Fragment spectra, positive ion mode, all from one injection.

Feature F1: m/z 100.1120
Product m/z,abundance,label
55.054,13,C4H7+ (C2H7N lost)
58.029,4,
58.065,1,C3H8N+ (C3H6 lost)
59.061,1,
69.033,3,
72.081,20,C4H10N+ (C2H4 lost)
82.065,1,
83.049,2,
83.085,2,C6H11+ (NH3 lost)
88.004,6,
89.002,2,
97.009,3,
98.007,2,
100.112,100,C6H14N+ (precursor)
Result: C6H14N+; most likely C6H13N as [M+H]+. No structure assigned. Retention time: 14 s.

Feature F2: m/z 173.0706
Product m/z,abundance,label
57.070,7,
67.054,5,
72.081,7,
81.033,5,C5H5O+ (C5H4N2 lost)
109.101,8,
118.065,32,C8H8N+ (C2HNO lost)
122.019,4,
144.044,23,C9H6NO+ (CH3N lost)
145.076,100,C9H9N2+ (CO lost)
146.060,11,C9H8NO+ (HCN lost)
146.079,7,
150.014,11,
155.070,6,
173.070,19,C10H9N2O+ (precursor)
Result: The ion is C10H9N2O+. Retention time: 174 s.

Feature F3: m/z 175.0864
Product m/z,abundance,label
86.096,14,
118.065,86,C8H8N+ (C2H3NO lost)
125.002,18,
128.106,7,
129.070,7,
130.065,36,C9H8N+ (CH3NO lost)
133.101,7,
134.071,20,
147.080,12,
157.076,100,C10H9N2+ (H2O lost)
158.060,43,C10H8NO+ (NH3 lost)
160.052,10,
165.054,7,
175.087,21,C10H11N2O+ (precursor)
Result: The ion is C10H11N2O+. Possibly formed in the source. Retention time: 183 s.

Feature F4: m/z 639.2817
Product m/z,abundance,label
84.081,2,
166.159,1,
203.052,1,
259.078,1,C9H16NaO7+
315.177,1,C14H28NaO6+
347.093,1,C12H20NaO10+
365.104,3,C12H22NaO11+
421.131,1,C15H26NaO12+
445.204,1,C19H34NaO10+ (C7H14O6 lost)
477.229,21,C20H38NaO11+ (C6H10O5 lost)
478.232,3,
581.379,1,
607.257,1,
639.281,100,C26H48NaO16+ (precursor)
Result: C26H48NaO16+; most likely C26H48O16 as [M+Na]+. No structure assigned. Retention time: 206 s.

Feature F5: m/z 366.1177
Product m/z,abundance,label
69.070,7,C5H9+
86.096,84,C5H12N+
132.102,4,
154.049,4,
210.112,5,C11H16NO3+ (C6H4O5 lost)
217.013,25,
245.008,32,
263.018,37,C12H7O7+ (C5H13NO lost)
302.102,6,C16H16NO5+ (CH2O2 + H2O lost)
330.096,37,C17H16NO6+ (2 H2O lost)
331.099,4,
347.183,4,
348.107,100,C17H18NO7+ (H2O lost)
349.111,11,
Result: Best ion formula, uncertain: C17H20NO8+. Retention time: 218 s.

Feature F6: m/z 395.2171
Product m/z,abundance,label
81.070,3,
95.085,3,
109.101,2,
138.091,3,
154.086,32,C8H12NO2+
156.102,13,C8H14NO2+
168.102,5,C9H14NO2+
279.231,3,
303.170,11,C17H23N2O3+ (C3H8O3 lost)
321.180,100,C17H25N2O4+ (C3H6O2 lost)
322.183,11,
335.195,6,C18H27N2O4+ (C2H4O2 lost)
363.190,9,C19H27N2O5+ (CH4O lost)
377.208,3,
Result: C20H31N2O6+ fits the precursor and fragments; [M+H]+ of C20H30N2O6. Structure not assigned. Retention time: 289 s.

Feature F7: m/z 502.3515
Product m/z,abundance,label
71.085,45,C5H11+
83.085,5,C6H11+
99.080,5,C6H11O+
123.080,11,C8H11O+
187.075,8,C12H11O2+
213.127,14,C15H17O+
217.122,7,C14H17O2+
231.137,18,C15H19O2+
243.137,7,C16H19O2+
306.278,8,C20H36NO+ (C10H12O4 lost)
313.215,9,C21H29O2+ (C9H19NO3 lost)
331.226,100,C21H31O3+ (C9H17NO2 lost)
332.229,11,
461.193,5,
Result: Precursor ion composition C30H48NO5+; no structure assigned. Retention time: 375 s.

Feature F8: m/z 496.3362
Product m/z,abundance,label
60.081,4,C3H10N+
86.096,14,C5H12N+
104.107,66,C5H14NO+
105.110,2,
125.000,5,C2H6O4P+
153.091,1,
184.073,100,C5H15NO4P+
185.076,2,
198.112,25,C10H16NO3+
258.110,1,
282.279,2,
313.273,2,
478.328,6,C24H49NO6P+ (H2O lost)
496.339,20,C24H51NO7P+ (precursor)
Result: The ion is C24H51NO7P+. Likely class: Glycerophospholipids. Retention time: 387 s.

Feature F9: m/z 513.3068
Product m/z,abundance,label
67.054,71,C5H7+
69.070,39,C5H9+
81.070,100,C6H9+
85.028,53,C4H5O2+
95.085,98,C7H11+
97.028,70,C5H5O2+
109.101,61,C8H13+
135.080,41,C9H11O+
141.018,41,C6H5O4+
227.083,66,
263.237,53,C18H31O+
337.273,75,C21H37O3+ (C6H8O6 lost)
471.307,91,
472.310,39,
Result: The ion is C27H45O9+. Retention time: 392 s.

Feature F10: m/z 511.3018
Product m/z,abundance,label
116.107,1,
355.223,1,
385.234,36,C22H34NaO4+ (C7H10O2 lost)
386.237,5,
426.260,1,
481.291,1,
511.302,100,C29H44NaO6+ (precursor)
Result: C29H44NaO6+; most likely C29H44O6 as [M+Na]+. No structure assigned. Likely class: Steroids and steroid derivatives. Retention time: 435 s.
Possible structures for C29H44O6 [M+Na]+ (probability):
- CC(C)C1=CC(=O)OC1C(O)C(C)C1CCC2C3CC(=O)C4CC(O)C(O)CC4(C)C3CCC12C: 34%
- none of these: 66%

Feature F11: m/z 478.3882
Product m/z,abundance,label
62.060,19,C2H8NO+
67.054,2,
69.070,2,
81.070,3,
95.085,3,
109.101,2,
198.148,3,
216.159,1,
241.154,2,
283.263,2,
306.278,100,C20H36NO+ (C9H16O3 lost)
307.283,12,
324.289,15,C20H38NO2+ (C9H14O2 lost)
325.292,2,
Result: The ion is C29H52NO4+. Retention time: 532 s.

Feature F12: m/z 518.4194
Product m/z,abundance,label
62.060,10,C2H8NO+
67.054,1,
69.070,1,
81.070,3,
95.085,2,
109.101,1,
163.039,16,C9H7O3+
238.180,100,C14H24NO2+
239.183,8,
256.190,4,C14H26NO3+
306.279,33,C20H36NO+
307.283,4,
324.289,4,
477.342,2,
Result: The ion is best explained as C32H56NO4+. Retention time: 534 s.

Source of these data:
Species: Alternaria
MS platform: Q Exactive
This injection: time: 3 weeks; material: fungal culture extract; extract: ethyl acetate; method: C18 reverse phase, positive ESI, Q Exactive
Title: Chemical and Genetic Fungal Diversity
